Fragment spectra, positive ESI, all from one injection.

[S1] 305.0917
* 70.0659; 17
* 81.0342; 2
* 86.0971; 3
* 95.0498; 2
* 99.0447; 4
* 112.0763; 62
* 112.1126; 3
* 140.0710; 29
* 146.0969; 2
* 161.0601; 2
* 178.0869; 2
* 179.0896; 2
* 180.1024; 2
* 187.0393; 2
* 189.0553; 5 <C11H9O3+>
* 192.1022; 9
* 193.0490; 3
* 202.0874; 2
* 215.0348; 2
* 217.0863; 3
* 231.1019; 2
* 241.0869; 2
* 243.0918; 5 <C17H11N2+ (loss of CH2O3)>
* 244.0967; 2
* 245.0809; 4
* 246.0788; 2
* 259.0884; 15 <C17H11N2O+ (loss of CH2O2)>
* 260.0926; 3
* 260.1284; 2
* 269.0816; 5
* 277.0990; 5 <C17H13N2O2+ (loss of CO)>
* 277.1521; 7
* 287.0825; 100 <C18H11N2O2+ (loss of H2O)>
* 287.1417; 2
* 288.0867; 9
* 305.0931; 72 <C18H13N2O3+ precursor>
Annotation?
Ion C18H13N2O3+, likely [M+H]+ of C18H12N2O3; structure open. RT 9.2 min.

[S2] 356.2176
* 70.0659; 15 <C4H8N+>
* 72.0816; 6 <C4H10N+>
* 81.0341; 6 <C5H5O+>
* 84.0451; 7 <C4H6NO+>
* 86.0972; 100 <C5H12N+>
* 87.1004; 4
* 116.0710; 6 <C5H10NO2+>
* 120.0811; 3
* 126.0556; 4
* 129.0663; 4
* 130.0865; 4
* 132.1024; 56 <C6H14NO2+>
* 137.0599; 4 <C8H9O2+>
* 166.0871; 3
* 180.1028; 4 <C10H14NO2+>
* 182.1183; 5 <C10H16NO2+>
* 196.1332; 3
* 197.1287; 52 <C10H17N2O2+>
* 198.1119; 6
* 211.1085; 3
* 212.1287; 4
* 215.0949; 5
* 225.1238; 8 <C11H17N2O3+>
* 227.0962; 5
* 243.1705; 6 <C12H23N2O3+>
* 282.1141; 12
* 310.1086; 5
* 311.1390; 4
* 312.2079; 5
* 313.1292; 3
* 315.1223; 3
* 328.1204; 3
* 333.0427; 3
* 338.1060; 5
* 338.1414; 5
* 339.0966; 3
Which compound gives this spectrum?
The ion is C17H30N3O5+. RT 9.3 min.

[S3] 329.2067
* 70.0660; 6 <C4H8N+>
* 72.0816; 35 <C4H10N+>
* 81.0343; 7 <C5H5O+>
* 86.0972; 100 <C5H12N+>
* 95.0134; 11 <C5H3O2+>
* 99.0448; 13 <C5H7O2+>
* 109.0289; 6 <C6H5O2+>
* 113.0603; 8 <C6H9O2+>
* 118.0867; 4 <C5H12NO2+>
* 120.0812; 4
* 121.0290; 5 <C7H5O2+>
* 136.0761; 4
* 137.0599; 6 <C8H9O2+>
* 154.0867; 6 <C8H12NO2+>
* 166.1233; 10 <C10H16NO+>
* 184.1338; 36 <C10H18NO2+>
* 186.0918; 15
* 190.1232; 6
* 194.1184; 4
* 199.0884; 4
* 200.0899; 9
* 201.0553; 14
* 210.0753; 5
* 212.1285; 7 <C11H18NO3+>
* 214.0702; 5
* 227.0825; 6
* 228.0854; 24
* 244.1170; 12
* 255.0659; 4
* 283.1370; 5
* 284.0932; 4
* 301.1540; 4
* 311.0566; 4
* 311.1310; 15
* 312.0894; 4
* 312.1266; 4
Which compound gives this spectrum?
Ion C16H29N2O5+, likely [M+H]+ of C16H28N2O5; structure open. RT 9.3 min.

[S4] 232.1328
* 58.0321; 2
* 70.0660; 3 <C4H8N+>
* 72.0815; 2 <C4H10N+>
* 81.0342; 32 <C5H5O+>
* 84.0452; 2 <C4H6NO+>
* 86.0606; 2 <C4H8NO+>
* 86.0972; 4 <C5H12N+>
* 88.0765; 6 <C4H10NO+>
* 95.0499; 2 <C6H7O+>
* 100.0765; 2 <C5H10NO+>
* 105.0710; 2 <C8H9+>
* 108.0451; 7 <C6H6NO+>
* 109.0291; 7 <C6H5O2+>
* 120.0813; 10 <C8H10N+>
* 121.0655; 4 <C8H9O+>
* 123.0446; 2 <C7H7O2+>
* 134.0605; 3 <C8H8NO+ (loss of C6H10O)>
* 137.0603; 4 <C8H9O2+ (loss of C6H9N)>
* 163.0755; 2 <C10H11O2+ (loss of C4H7N)>
* 186.0920; 11 <C12H12NO+ (loss of C2H6O)>
* 187.0759; 3 <C12H11O2+ (loss of C2H7N)>
* 190.0878; 3 <C11H12NO2+ (loss of C3H6)>
* 190.9455; 2
* 191.0713; 4
* 204.0675; 3
* 204.1032; 8 <C12H14NO2+ (loss of C2H4)>
* 205.0858; 2
* 208.9565; 2
* 214.0508; 2
* 214.0872; 4
* 214.1083; 17
* 214.1441; 10
* 215.0342; 2
* 215.0697; 2
* 215.1183; 6
* 232.1341; 100 <C14H18NO2+ precursor>
What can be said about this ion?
The ion is C14H18NO2+. RT 9.3 min.

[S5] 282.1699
* 69.0706; 7 <C5H9+>
* 72.0815; 9 <C4H10N+>
* 81.0341; 10 <C5H5O+>
* 86.0972; 96 <C5H12N+>
* 121.0289; 11 <C7H5O2+>
* 123.0444; 11 <C7H7O2+>
* 125.0602; 9 <C7H9O2+>
* 132.1020; 7 <C6H14NO2+>
* 135.0444; 7 <C8H7O2+>
* 148.0758; 10 <C9H10NO+>
* 151.0398; 17 <C8H7O3+>
* 152.0706; 7 <C8H10NO2+>
* 153.0551; 6 <C8H9O3+>
* 168.0661; 27 <C8H10NO3+>
* 169.0497; 15 <C8H9O4+>
* 170.0811; 14 <C8H12NO3+>
* 176.0705; 6
* 180.0659; 34 <C9H10NO3+>
* 190.0874; 5
* 194.0822; 19 <C10H12NO3+ (loss of C5H12O)>
* 194.1184; 7 <C11H16NO2+ (loss of C4H8O2)>
* 194.1543; 11 <C12H20NO+ (loss of C3H4O3)>
* 208.0973; 5 <C11H14NO3+ (loss of C4H10O)>
* 218.1190; 7 <C13H16NO2+ (loss of C2H8O2)>
* 222.1127; 5 <C12H16NO3+ (loss of C3H8O)>
* 234.1499; 6 <C14H20NO2+ (loss of CH4O2)>
* 236.1290; 100 <C13H18NO3+ (loss of C2H6O)>
* 236.1623; 16
* 246.1502; 7 <C15H20NO2+ (loss of 2 H2O)>
* 247.0973; 10
* 254.0817; 9
* 255.0650; 6
* 255.1073; 7
* 264.0968; 5
* 264.1233; 22
* 264.1604; 14 <C15H22NO3+ (loss of H2O)>
What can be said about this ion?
Ion C15H24NO4+, likely [M+H]+ of C15H23NO4; structure open. RT 9.3 min.

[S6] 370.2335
* 70.0659; 92 <C4H8N+>
* 72.0816; 73 <C4H10N+>
* 81.0339; 7 <C5H5O+>
* 86.0971; 29 <C5H12N+>
* 97.0290; 9 <C5H5O2+>
* 107.0499; 6 <C7H7O+>
* 114.0922; 8 <C6H12NO+>
* 116.0711; 39 <C5H10NO2+>
* 120.0816; 6 <C8H10N+>
* 128.1074; 6 <C7H14NO+>
* 132.0815; 16 <C9H10N+>
* 133.0846; 10
* 136.0763; 20 <C8H10NO+>
* 137.0796; 8
* 140.0711; 14 <C7H10NO2+>
* 144.1022; 25 <C7H14NO2+>
* 178.0864; 18 <C10H12NO2+>
* 179.0902; 12
* 183.1137; 8 <C9H15N2O2+>
* 194.1178; 20 <C11H16NO2+>
* 198.1498; 6 <C11H20NO2+>
* 212.1289; 46 <C11H18NO3+>
* 215.1396; 14 <C10H19N2O3+>
* 222.0751; 6
* 227.1763; 73 <C12H23N2O2+>
* 229.1554; 100 <C11H21N2O3+>
* 275.1768; 11 <C16H23N2O2+ (loss of C2H9NO3)>
* 282.1129; 13
* 283.1211; 11
* 284.1271; 6
* 310.1094; 7
* 324.1454; 16
* 325.2137; 20 <C17H29N2O4+ (loss of CH3NO)>
* 328.1741; 10
* 335.1971; 53 <C18H27N2O4+ (loss of H2O + NH3)>
* 352.0787; 20
What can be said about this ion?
Ion C18H32N3O5+, likely [M+H]+ of C18H31N3O5; structure open. RT 9.3 min.

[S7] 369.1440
* 70.0659; 14 <C4H8N+>
* 72.0815; 8 <C4H10N+>
* 81.0341; 5 <C5H5O+>
* 84.0450; 4
* 86.0973; 8 <C5H12N+>
* 107.0497; 13 <C7H7O+>
* 108.0447; 4 <C6H6NO+>
* 116.0710; 3
* 120.0811; 4 <C8H10N+>
* 132.0813; 88 <C9H10N+>
* 136.0762; 79 <C8H10NO+>
* 142.0501; 5 <C6H8NO3+>
* 147.0445; 4
* 160.0764; 9 <C10H10NO+>
* 175.0396; 5 <C10H7O3+>
* 178.0868; 100 <C10H12NO2+>
* 182.0817; 7 <C9H12NO3+>
* 207.0660; 19 <C11H11O4+>
* 210.1135; 21 <C11H16NO3+>
* 217.0979; 13 <C12H13N2O2+>
* 222.0741; 17
* 227.0828; 6 <C13H11N2O2+>
* 229.1552; 4
* 252.1139; 22
* 259.1453; 4
* 266.0818; 7 <C16H12NO3+>
* 295.1434; 11
* 305.1513; 13
* 323.1396; 59 <C19H19N2O3+ (loss of CH2O2)>
* 323.1816; 4
* 327.1712; 34
* 341.1519; 5 <C19H21N2O4+ (loss of CO)>
* 351.0938; 6
* 351.1351; 12 <C20H19N2O4+ (loss of H2O)>
* 351.1758; 4
* 369.1407; 30
Annotation?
Ion C20H21N2O5+, likely [M+H]+ of C20H20N2O5; structure open. RT 9.4 min.

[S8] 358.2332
* 69.0708; 2
* 70.0660; 5 <C4H8N+>
* 72.0817; 4
* 81.0345; 1
* 86.0972; 100 <C5H12N+>
* 87.1004; 1
* 118.0867; 2
* 132.1026; 3
* 137.0465; 2
* 165.1032; 1
* 166.0877; 1
* 194.1189; 1
* 199.1811; 21 <C11H23N2O+>
* 201.1034; 2
* 204.1030; 3
* 205.1067; 3
* 216.1035; 2
* 218.0827; 2
* 227.1770; 2
* 243.0793; 2
* 245.1865; 4
* 246.1145; 3
* 255.1630; 2
* 294.0806; 2
* 298.1119; 1
* 300.1800; 6
* 312.0899; 1
* 312.1273; 2
* 313.1226; 2
* 313.1588; 2
* 315.2051; 1
* 340.0816; 1
* 340.1186; 1
* 340.1612; 3
* 340.2262; 1
* 341.1191; 3
Identity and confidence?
Ion C17H32N3O5+, likely [M+H]+ of C17H31N3O5; structure open. RT 9.3 min.

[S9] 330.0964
* 70.0659; 13 <C4H8N+>
* 72.0816; 8
* 81.0344; 8 <C5H5O+>
* 84.0450; 10 <C4H6NO+>
* 86.0974; 22
* 95.0135; 56 <C5H3O2+>
* 95.0494; 6 <C6H7O+>
* 105.0709; 6 <C8H9+>
* 120.0815; 5 <C8H10N+>
* 123.0445; 6 <C7H7O2+>
* 143.1181; 5
* 144.1023; 25
* 159.0440; 7 <C10H7O2+>
* 159.0778; 5
* 190.0871; 7 <C11H12NO2+>
* 194.1182; 6
* 201.0552; 100 <C12H9O3+>
* 206.0834; 5
* 216.0659; 7 <C12H10NO3+>
* 216.1134; 10
* 234.0777; 10 <C12H12NO4+ (loss of C5H4O2)>
* 242.0820; 12 <C14H12NO3+ (loss of C3H4O3)>
* 256.0984; 7 <C15H14NO3+ (loss of C2H2O3)>
* 260.0929; 7 <C14H14NO4+ (loss of C3H2O2)>
* 262.0707; 6
* 284.0908; 18
* 285.1252; 6
* 288.0865; 15
* 302.1034; 6 <C16H16NO5+ (loss of CO)>
* 302.1372; 5
* 312.0873; 11 <C17H14NO5+ (loss of H2O)>
* 312.1240; 9
* 312.1619; 7
* 312.2538; 5
* 315.0872; 7
* 330.0980; 24 <C17H16NO6+ precursor>
Identity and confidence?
The ion is C17H16NO6+. RT 9.2 min.

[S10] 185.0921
* 60.0452; 10 <C2H6NO+>
* 70.0659; 39 <C4H8N+>
* 84.9605; 38
* 85.0288; 3 <C4H5O2+>
* 86.0972; 50 <C5H12N+ (loss of C3HNO3)>
* 97.0650; 3 <C6H9O+ (loss of C2H4N2O2)>
* 97.9919; 3
* 98.0607; 5 <C5H8NO+ (loss of C3H5NO2)>
* 102.9704; 3
* 107.0607; 3 <C6H7N2+ (loss of C2H6O3)>
* 112.1126; 10
* 114.0919; 6 <C6H12NO+ (loss of C2HNO2)>
* 114.9565; 3
* 121.0761; 3 <C7H9N2+ (loss of CH2O2 + H2O)>
* 125.0599; 3 <C7H9O2+ (loss of CH4N2O)>
* 125.0711; 6 <C6H9N2O+ (loss of C2H4O2)>
* 125.9870; 4
* 126.0554; 5 <C6H8NO2+ (loss of C2H5NO)>
* 137.0711; 7 <C7H9N2O+ (loss of CH4O2)>
* 139.0753; 4
* 139.0867; 6 <C7H11N2O+ (loss of CH2O2)>
* 140.0714; 5 <C7H10NO2+ (loss of CH3NO)>
* 140.1075; 26
* 140.1436; 8
* 143.9972; 19
* 144.0237; 3
* 144.0658; 7 <C6H10NO3+ (loss of C2H3N)>
* 149.0714; 10 <C8H9N2O+ (loss of 2 H2O)>
* 157.0974; 20 <C7H13N2O2+ (loss of CO)>
* 157.1340; 17
* 158.0818; 4 <C7H12NO3+ (loss of HCN)>
* 162.0078; 7
* 162.0347; 4
* 167.0826; 18 <C8H11N2O2+ (loss of H2O)>
* 167.1069; 11
* 185.0925; 100 <C8H13N2O3+ precursor>
Annotation?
The ion is C8H13N2O3+. RT 9.3 min.

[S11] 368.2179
* 70.0660; 44 <C4H8N+>
* 72.0817; 46 <C4H10N+>
* 81.0340; 15 <C5H5O+>
* 84.0450; 17 <C4H6NO+>
* 86.0972; 100 <C5H12N+>
* 109.0293; 11 <C6H5O2+>
* 114.0553; 28 <C5H8NO2+>
* 116.0709; 10 <C5H10NO2+>
* 120.0821; 8 <C8H10N+>
* 138.0917; 31 <C8H12NO+>
* 140.1076; 29 <C8H14NO+>
* 152.1073; 15 <C9H14NO+>
* 166.0863; 11 <C9H12NO2+>
* 175.0395; 8 <C10H7O3+>
* 195.1132; 10 <C10H15N2O2+>
* 199.0751; 33 <C11H9N3O+•>
* 207.0659; 23 <C11H11O4+>
* 209.1297; 12 <C11H17N2O2+>
* 213.1228; 9
* 215.0943; 9
* 222.0744; 62
* 225.1949; 8
* 227.0708; 8
* 251.1761; 13 <C14H23N2O2+>
* 280.1530; 7
* 292.0694; 10
* 308.0936; 9
* 308.1488; 11
* 312.1222; 8
* 322.1093; 12
* 323.1463; 8
* 336.0589; 53
* 340.1195; 29
* 350.0679; 40
* 350.1397; 12
* 351.1871; 9
Identity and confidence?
The ion is C18H30N3O5+. RT 9.2 min.

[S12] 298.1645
* 69.0707; 6 <C5H9+>
* 70.0658; 7 <C4H8N+>
* 72.0816; 9 <C4H10N+>
* 81.0343; 9 <C5H5O+>
* 86.0971; 29 <C5H12N+>
* 105.0704; 6 <C8H9+>
* 110.0716; 8
* 116.0710; 6 <C5H10NO2+>
* 121.0654; 8 <C8H9O+>
* 138.0920; 6 <C8H12NO+>
* 140.1435; 12 <C9H18N+>
* 149.0604; 9 <C9H9O2+>
* 154.1233; 6 <C9H16NO+>
* 166.0874; 27 <C9H12NO2+>
* 166.1234; 44 <C10H16NO+>
* 168.0661; 9 <C8H10NO3+>
* 178.0863; 8 <C10H12NO2+>
* 181.0495; 10 <C9H9O4+>
* 182.0815; 29 <C9H12NO3+>
* 194.0819; 29 <C10H12NO3+>
* 199.0868; 13
* 212.0926; 100 <C10H14NO4+ (loss of C5H10O)>
* 226.1193; 11
* 227.0835; 29
* 234.1112; 6
* 234.1496; 9 <C14H20NO2+ (loss of CH2O2 + H2O)>
* 252.1233; 29 <C13H18NO4+ (loss of C2H6O)>
* 252.1561; 9
* 256.0986; 9
* 257.0553; 7
* 262.1438; 13
* 270.1110; 6
* 280.0926; 6
* 280.1219; 10
* 280.1528; 22
* 281.1278; 8
What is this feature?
The ion is C15H24NO5+. RT 9.2 min.

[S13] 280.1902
* 70.0657; 3 <C4H8N+>
* 72.0817; 4 <C4H10N+>
* 81.0342; 1 <C5H5O+>
* 86.0971; 6 <C5H12N+>
* 93.0707; 2 <C7H9+>
* 95.0860; 2 <C7H11+>
* 105.0705; 7 <C8H9+>
* 109.0285; 2 <C6H5O2+>
* 109.0652; 3 <C7H9O+>
* 120.0812; 1 <C8H10N+>
* 121.0647; 1 <C8H9O+>
* 123.0811; 12 <C8H11O+>
* 130.0501; 2 <C5H8NO3+>
* 140.0712; 2 <C7H10NO2+>
* 149.0602; 2 <C9H9O2+>
* 151.0757; 11 <C9H11O2+>
* 154.0862; 2 <C8H12NO2+>
* 166.0868; 1 <C9H12NO2+>
* 166.1230; 3 <C10H16NO+>
* 168.0659; 2 <C8H10NO3+>
* 176.0694; 5
* 191.1177; 3
* 192.0655; 2
* 192.1024; 5 <C11H14NO2+ (loss of C5H12O)>
* 206.1182; 2 <C12H16NO2+ (loss of C4H10O)>
* 208.0609; 12
* 212.0923; 2
* 220.0677; 2
* 221.1294; 2
* 231.1133; 2
* 232.1167; 6
* 234.1128; 12
* 262.1086; 5
* 262.1438; 2
* 262.1803; 14 <C16H24NO2+ (loss of H2O)>
* 280.1913; 100 <C16H26NO3+ precursor>
Identity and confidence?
The ion is C16H26NO3+. RT 9.2 min.

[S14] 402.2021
* 70.0660; 13 <C4H8N+>
* 72.0816; 5 <C4H10N+>
* 81.0341; 2
* 86.0972; 14 <C5H12N+>
* 95.0499; 2
* 108.0450; 1
* 109.0286; 2
* 112.0763; 35 <C6H10NO+>
* 116.0711; 19 <C5H10NO2+>
* 120.0812; 1
* 121.0647; 1
* 126.0546; 1
* 130.0869; 1
* 132.1022; 1
* 140.0711; 100 <C7H10NO2+>
* 144.1019; 2
* 149.0270; 2
* 183.0809; 1
* 213.1231; 2
* 227.0323; 10
* 244.0973; 3
* 244.1431; 1
* 259.1445; 3
* 264.1023; 3
* 282.0792; 1
* 282.1129; 3
* 287.1392; 1
* 310.1088; 7 <C18H16NO4+ (loss of C3H12N2O)>
* 314.1022; 3
* 315.0847; 8
* 320.2105; 2
* 338.1017; 8
* 338.1409; 1
* 342.1366; 1
* 384.1470; 3
* 402.1969; 10
What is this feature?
Ion C21H28N3O5+, likely [M+H]+ of C21H27N3O5; structure open. Likely class: Polypeptides. RT 9.3 min.
Chance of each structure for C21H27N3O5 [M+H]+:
  CC(=O)N1CCCC1C(=O)NC(Cc1ccccc1)C(=O)N1CCCC1C(=O)O (in silico), p=0.20
  none of these, p=0.80

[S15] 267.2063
* 69.0706; 1
* 70.0659; 14 <C4H8N+>
* 74.0608; 2
* 81.0342; 1
* 84.0452; 1
* 86.0971; 2
* 89.0602; 2
* 97.0655; 5 <C6H9O+>
* 110.0970; 1
* 137.0239; 1
* 142.1232; 100 <C8H16NO+>
* 143.1270; 3
* 150.0559; 1
* 153.1389; 1
* 154.0868; 7 <C8H12NO2+>
* 166.1233; 7 <C10H16NO+>
* 168.0666; 1
* 171.1136; 2
* 177.1030; 3
* 179.1178; 1
* 181.0983; 1
* 194.1182; 3
* 195.1139; 3
* 207.1141; 1
* 207.1494; 1
* 212.0564; 1
* 221.0935; 1
* 221.1291; 2
* 222.1122; 2
* 227.0603; 3
* 239.1760; 7 <C13H23N2O2+ (loss of C2H4)>
* 240.1034; 2
* 245.0708; 5
* 249.1640; 2
* 263.0806; 2
* 267.2076; 85 <C15H27N2O2+ precursor>
What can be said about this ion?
The ion is C15H27N2O2+. RT 9.3 min.

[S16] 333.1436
* 70.0660; 68 <C4H8N+>
* 72.0816; 39 <C4H10N+>
* 81.0342; 46 <C5H5O+>
* 86.0971; 52 <C5H12N+>
* 103.0548; 27 <C8H7+>
* 107.0494; 40 <C7H7O+>
* 108.0450; 25 <C6H6NO+>
* 109.0290; 33 <C6H5O2+>
* 120.0813; 47 <C8H10N+>
* 131.0499; 76 <C9H7O+>
* 136.0760; 30 <C8H10NO+>
* 142.1229; 60 <C8H16NO+>
* 151.0394; 59 <C8H7O3+>
* 163.0759; 73 <C10H11O2+>
* 165.1028; 38 <C9H13N2O+>
* 176.0716; 54 <C10H10NO2+>
* 178.0871; 28 <C10H12NO2+>
* 185.0721; 99 <C11H9N2O+>
* 200.1081; 30 <C13H14NO+>
* 205.0864; 26 <C12H13O3+>
* 206.1182; 99 <C12H16NO2+>
* 220.8194; 30
* 222.1141; 25 <C12H16NO3+>
* 222.1504; 57
* 230.1192; 38 <C14H16NO2+>
* 244.0976; 31 <C14H14NO3+ (loss of C3H7NO2)>
* 255.1140; 48 <C15H15N2O2+ (loss of C2H6O3)>
* 259.1453; 31 <C15H19N2O2+ (loss of C2H2O3)>
* 273.1240; 100 <C15H17N2O3+ (loss of C2H4O2)>
* 279.1341; 44 <C14H19N2O4+ (loss of C3H2O)>
* 287.1428; 65
* 288.1224; 38
* 305.1258; 87
* 315.0841; 27
* 315.1339; 29
* 316.1202; 28 <C17H18NO5+ (loss of NH3)>
What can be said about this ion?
Best formula C17H20N2O5 as [M+H]+; not identified further. RT 9.2 min.

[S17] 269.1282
* 81.0344; 1
* 86.0972; 4
* 110.0607; 1
* 112.1126; 1
* 128.0710; 1
* 152.1072; 3
* 156.0661; 3
* 158.1175; 1
* 206.1183; 3
* 213.0662; 1
* 223.1236; 5 <C15H15N2+ (loss of CH2O2)>
* 223.1456; 1
* 224.0715; 3 <C14H10NO2+ (loss of C2H7N)>
* 224.1289; 4
* 241.0879; 1
* 241.1342; 70 <C15H17N2O+ (loss of CO)>
* 242.1381; 4
* 251.1182; 10 <C16H15N2O+ (loss of H2O)>
* 252.0654; 2
* 252.1231; 2
* 252.1595; 1
* 269.1289; 100 <C16H17N2O2+ precursor>
What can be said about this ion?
Ion C16H17N2O2+, likely [M+H]+ of C16H16N2O2; structure open. RT 9.3 min.
Chance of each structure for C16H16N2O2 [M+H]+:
  1-butyl-9H-pyrido[3,4-b]indole-3-carboxylic acid, CCCCc1nc(C(=O)O)cc2c1[nH]c1ccccc12, p=0.10
  none of these, p=0.90

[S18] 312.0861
* 69.0707; 5
* 70.0659; 9
* 72.0818; 9
* 81.0343; 13 <C5H5O+>
* 86.0971; 23
* 110.0722; 7
* 120.0812; 7
* 124.0397; 15 <C6H6NO2+>
* 148.0770; 4 <C9H10NO+>
* 149.0972; 5
* 151.0401; 9 <C8H7O3+>
* 154.0868; 5
* 161.0607; 5 <C10H9O2+>
* 164.0715; 8 <C9H10NO2+>
* 168.1031; 8
* 189.0558; 16 <C11H9O3+>
* 190.1418; 4
* 198.0773; 5
* 215.1399; 6
* 238.0878; 9 <C15H12NO2+ (loss of C2H2O3)>
* 248.0716; 22 <C16H10NO2+ (loss of CH2O2 + H2O)>
* 252.0670; 9 <C15H10NO3+ (loss of C2H4O2)>
* 253.0744; 11 <C15H11NO3+•>
* 254.0829; 4 <C15H12NO3+ (loss of C2H2O2)>
* 265.0740; 4
* 266.0818; 50 <C16H12NO3+ (loss of CH2O2)>
* 266.1132; 5
* 266.1431; 7
* 276.0674; 5 <C17H10NO3+ (loss of 2 H2O)>
* 282.0805; 5
* 284.0940; 9 <C16H14NO4+ (loss of CO)>
* 284.1283; 5
* 294.0785; 33 <C17H12NO4+ (loss of H2O)>
* 294.1121; 9
* 294.1410; 5
* 312.0891; 100 <C17H14NO5+ precursor>
Identity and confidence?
The ion is C17H14NO5+. RT 9.3 min.

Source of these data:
Source given for the study: cereal vinegar sediment (food)
Mass spectrometer: Q Exactive HF-X
Preparation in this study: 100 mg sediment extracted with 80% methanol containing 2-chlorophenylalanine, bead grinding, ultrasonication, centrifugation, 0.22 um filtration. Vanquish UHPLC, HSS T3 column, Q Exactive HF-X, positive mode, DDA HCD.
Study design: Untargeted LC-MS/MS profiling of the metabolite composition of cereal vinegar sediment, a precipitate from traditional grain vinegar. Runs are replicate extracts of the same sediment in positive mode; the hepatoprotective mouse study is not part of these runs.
Material: cereal vinegar sediment
Extract: 80% methanol
Method: positive mode, HSS T3, Q Exactive HF-X
Data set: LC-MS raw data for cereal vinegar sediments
